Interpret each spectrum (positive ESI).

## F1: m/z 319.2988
319.298[1.00] [C22H39O+ precursor] / 301.289[0.15] [C22H37+ (loss of H2O)] / 67.056[0.07] / 81.070[0.06] [C6H9+] / 123.117[0.04] [C9H15+] / 95.088[0.04] /
137.130[0.03] / 109.101[0.03] [C8H13+] / 135.116[0.02] [C10H15+] / 249.221[0.02] [C17H29O+ (loss of C5H10)] / 232.964[0.02] / 123.095[0.02] /
294.992[0.01] / 170.916[0.01] / 165.158[0.01] / 133.102[0.01] [C10H13+] / 277.156[0.01] / 217.973[0.01]
-> Ion formula C22H39O+; adduct and structure open. (p = 0.97). Elutes at 232 s.

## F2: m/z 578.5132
326.340[1.00] [C21H44NO+] / 561.486[0.89] [C36H65O4+ (loss of NH3)] / 578.508[0.44] [C36H68NO4+ precursor] / 543.476[0.33] [C36H63O3+ (loss of H2O + NH3)] / 525.466[0.10] [C36H61O2+ (loss of 2 H2O + NH3)] / 256.263[0.10] [C16H34NO+] /
279.233[0.06] [C18H31O2+] / 280.237[0.06] / 449.360[0.05] [C28H49O4+] / 281.239[0.05] / 293.250[0.04]
-> Ion formula probably C36H68NO4+. (p = 0.51). Elutes at 250 s.

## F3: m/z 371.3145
129.054[1.00] [C6H9O3+] / 371.313[0.78] [C22H43O4+ precursor] / 365.304[0.45] / 147.064[0.36] [C6H11O4+] / 101.059[0.20] [C5H9O2+] / 259.194[0.20] /
326.339[0.20] / 365.137[0.12] / 71.086[0.12] [C5H11+] / 59.062[0.12] / 111.050[0.10] / 59.069[0.07] /
57.071[0.07] [C4H9+] / 55.060[0.07] / 365.324[0.06] / 189.112[0.04] [C9H17O4+]
-> Ion formula C22H43O4+; adduct and structure open. (p = 0.97). Elutes at 255 s.

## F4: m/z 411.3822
411.383[1.00] [C26H51O3+ precursor] / 109.101[0.49] [C8H13+] / 393.373[0.24] [C26H49O2+ (loss of H2O)] / 127.112[0.11] [C8H15O+] / 67.055[0.07] [C5H7+] / 267.267[0.06] [C18H35O+] /
74.098[0.05] / 394.299[0.05] / 338.342[0.02] / 57.073[0.02] / 81.071[0.02] [C6H9+] / 310.183[0.02]
-> Ion formula C26H51O3+; adduct and structure open. Class: Fatty Acyls. (p = 1.00). Elutes at 276 s.

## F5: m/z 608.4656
608.463[1.00] [C32H67NO7P+ precursor] / 184.072[0.15] [C9H12O4+•] / 371.100[0.12] / 355.067[0.10] / 299.061[0.08] / 552.196[0.06] /
445.118[0.06] / 359.030[0.04] / 523.259[0.04] / 223.062[0.03] / 285.010[0.03] / 590.451[0.03] [C32H65NO6P+ (loss of H2O)] /
429.087[0.03] / 225.042[0.03] / 104.106[0.02] [C5H14NO+] / 373.079[0.02] / 239.093[0.02] / 297.081[0.02] /
283.031[0.01] / 303.020[0.01] / 552.414[0.01] / 419.095[0.01] / 606.564[0.01] / 227.020[0.01] /
268.983[0.01]
-> Lipid: LPC 24:0 (C32H66NO7P, [M+H]+). Elutes at 321 s.

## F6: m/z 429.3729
429.373[1.00] [C29H49O2+ precursor] / 165.091[0.27] [C10H13O2+] / 413.267[0.15] / 163.111[0.04] [C11H15O+] / 205.122[0.04] [C13H17O2+] / 177.090[0.03] [C11H13O2+] /
191.106[0.03] [C12H15O2+] / 149.095[0.03] [C10H13O+] / 219.137[0.02] [C14H19O2+] / 411.361[0.02] [C29H47O+ (loss of H2O)] / 401.340[0.02] [C27H45O2+ (loss of C2H4)] / 137.096[0.01] [C9H13O+] /
175.111[0.01] [C12H15O+] / 303.232[0.01] [C20H31O2+]
-> Ion formula C29H49O2+; adduct and structure open. Class: Prenol lipids. (p = 0.99). Elutes at 330 s.
Structure candidates, most likely first: Cc1c(C)c2c(c(C)c1O)C=CC(C)(CCCC(C)CCCC(C)CCCC(C)C)O2 as [M+H]+, p=0.12 | Tocopherylquinone, CC1=C(C)C(=O)C(CCC(C)(O)CCCC(C)CCCC(C)CCCC(C)C)=C(C)C1=O as [M+H-H2O]+, p=0.09 | Cc1c(C)c2c(c(C)c1O)CCC(C)(CCCC(C)CCCC(C)CCCC(C)(C)O)O2 as [M+H-H2O]+, p=0.04 | 13-hydroxy-alpha-tocopherol, Cc1c(C)c2c(c(C)c1O)CCC(C)(CCCC(C)CCCC(C)CCCC(C)CO)O2 as [M+H-H2O]+, p=0.03 | none of these, p=0.72

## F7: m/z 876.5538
876.550[1.00] [C50H80NNaO8P+ precursor] / 693.484[0.16] / 817.476[0.13] [C47H71NaO8P+ (loss of C3H9N)] / 671.502[0.01]
-> Likely formula C50H80NO8P ([M+Na]+, ion C50H80NNaO8P+). (p = 0.91). Elutes at 344 s.

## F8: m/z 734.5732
572.523[1.00] [C34H70NO5+] / 734.570[0.99] [C40H80NO10+ precursor] / 554.514[0.49] [C34H68NO4+] / 616.177[0.22] / 184.072[0.10] / 536.503[0.08] [C34H66NO3+] /
282.279[0.07] [C18H36NO+]
-> Tentative: HexCer 34:0;O4 (C40H79NO10, [M+H]+). Only the total of carbons and double bonds is known. Compound class: hexosylceramide. Elutes at 347 s.

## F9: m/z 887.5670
627.534[1.00] [C41H71O4+] / 852.550[0.36] [C47H81O11P+•] / 887.561[0.26] [C47H84O13P+ precursor] / 669.484[0.08] [C38H70O7P+] / 341.304[0.07] [C21H41O3+] / 793.477[0.06]
-> Likely formula C47H83O13P ([M+H]+, ion C47H84O13P+). Class: Glycerophospholipids. (p = 0.96). Elutes at 352 s.

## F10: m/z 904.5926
627.533[1.00] [C41H71O4+] / 887.564[0.17] [C47H84O13P+ (loss of NH3)] / 904.590[0.17] [C47H87NO13P+ precursor] / 341.305[0.05] [C21H41O3+]
-> Likely formula C47H83O13P ([M+NH4]+, ion C47H87NO13P+). Class: Glycerophospholipids. (p = 0.99). Elutes at 354 s.

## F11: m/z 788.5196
788.522[1.00] [C45H75NO8P+ precursor] / 647.502[0.80] [C43H67O4+] / 361.273[0.07] [C23H37O3+] / 184.072[0.06] [C5H15NO4P+]
-> Ion formula C45H75NO8P+; adduct and structure open. Class: Glycerophospholipids. (p = 0.97). Elutes at 357 s.

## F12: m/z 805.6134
184.073[1.00] [C5H15NO4P+] / 805.620[0.55] [C47H86N2O6P+ precursor] / 794.570[0.23]
-> Likely formula C47H85N2O6P ([M+H]+, ion C47H86N2O6P+). (p = 0.91). Elutes at 369 s.

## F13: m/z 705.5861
705.588[1.00] [C39H82N2O6P+ precursor] / 184.072[0.45] [C5H15NO4P+] / 682.559[0.25] / 264.267[0.10] [C18H34N+] / 520.507[0.10] [C34H66NO2+] / 700.568[0.06] /
502.496[0.03]
-> [M+H]+ of SM 34:0;O2, C39H81N2O6P. (p = 0.92). Elutes at 373 s.

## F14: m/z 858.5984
858.601[1.00] [C50H85NO8P+ precursor] / 784.581[0.18] / 184.072[0.17] [C5H15NO4P+] / 842.628[0.07] / 796.584[0.01]
-> Level 3: PC 42:8 | C50H84NO8P | [M+H]+. Elutes at 390 s.

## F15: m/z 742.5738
742.574[1.00] [C42H81NO7P+ precursor] / 184.073[0.22] [C5H15NO4P+] / 601.519[0.11] [C39H69O4+] / 734.567[0.01]
-> Level 3: PC O-34:3 | C42H80NO7P | [M+H]+. Elutes at 401 s.

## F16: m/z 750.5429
750.543[1.00] [C43H77NO7P+ precursor] / 609.524[0.84] [C41H69O3+] / 724.525[0.18] [C41H75NO7P+ (loss of C2H2)] / 361.273[0.08] [C23H37O3+] / 364.260[0.04]
-> Likely formula C43H76NO7P ([M+H]+, ion C43H77NO7P+). (p = 0.95). Elutes at 404 s.

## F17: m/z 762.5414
184.073[1.00] [C5H15NO4P+] / 185.076[0.40] / 186.078[0.18] / 760.152[0.09]
-> ether phosphatidylcholine; PC O-36:7; C44H76NO7P; [M+H]+. Elutes at 407 s.

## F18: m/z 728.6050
710.591[1.00] [C42H80NO7+ (loss of H2O)] / 548.540[0.47] [C36H70NO2+] / 264.268[0.43] [C18H34N+] / 728.602[0.39] [C42H82NO8+ precursor] / 587.529[0.13] / 530.529[0.13] [C36H68NO+] /
566.549[0.06] [C36H72NO3+] / 282.279[0.05] [C18H36NO+]
-> Lipid: HexCer 18:1;O2/18:0 (C42H81NO8, [M+H]+). Double-bond positions are not determined. Elutes at 411 s.

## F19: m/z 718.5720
718.573[1.00] [C40H81NO7P+ precursor] / 184.072[0.34] [C5H15NO4P+] / 429.371[0.28] / 577.519[0.04] [C37H69O4+] / 165.090[0.03] [C10H13O2+]
-> Lipid: PC O-32:1 (C40H80NO7P, [M+H]+). Elutes at 424 s.

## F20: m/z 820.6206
820.620[1.00] [C48H87NO7P+ precursor] / 184.073[0.17] [C5H15NO4P+] / 627.534[0.11] [C41H71O4+] / 768.550[0.07] / 812.612[0.02] / 811.604[0.01] /
810.598[0.01] / 341.305[0.01] [C21H41O3+] / 808.584[0.01] / 813.618[0.01] / 786.598[0.01] / 787.603[0.01]
-> ether phosphatidylcholine; PC O-40:6; C48H86NO7P; [M+H]+. Elutes at 426 s.

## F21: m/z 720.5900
720.590[1.00] [C40H83NO7P+ precursor] / 184.073[0.27] [C5H15NO4P+] / 264.268[0.13] [C18H34N+] / 282.279[0.02] [C18H36NO+] / 252.268[0.02] [C17H34N+]
-> ether phosphatidylcholine; PC O-32:0; C40H82NO7P; [M+H]+. Sum composition; the individual chains are not resolved. Elutes at 430 s.

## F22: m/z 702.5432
702.541[1.00] [C39H77NO7P+ precursor] / 339.288[0.43] [C21H39O3+] / 364.263[0.24] / 561.523[0.20] [C37H69O3+] / 313.272[0.16] [C19H37O3+] / 390.280[0.10] /
462.294[0.06] [C23H45NO6P+] / 311.256[0.05] [C19H35O3+] / 279.268[0.04] [C19H35O+] / 266.284[0.03] [C18H36N+] / 392.291[0.03] [C20H43NO4P+] / 135.115[0.02]
-> Likely formula C39H76NO7P ([M+H]+, ion C39H77NO7P+). Class: Glycerophospholipids. (p = 1.00). Elutes at 434 s.

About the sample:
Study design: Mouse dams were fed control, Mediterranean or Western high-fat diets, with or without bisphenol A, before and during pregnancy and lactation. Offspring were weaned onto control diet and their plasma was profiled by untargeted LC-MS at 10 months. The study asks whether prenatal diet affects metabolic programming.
Run type: pooled QC
Study: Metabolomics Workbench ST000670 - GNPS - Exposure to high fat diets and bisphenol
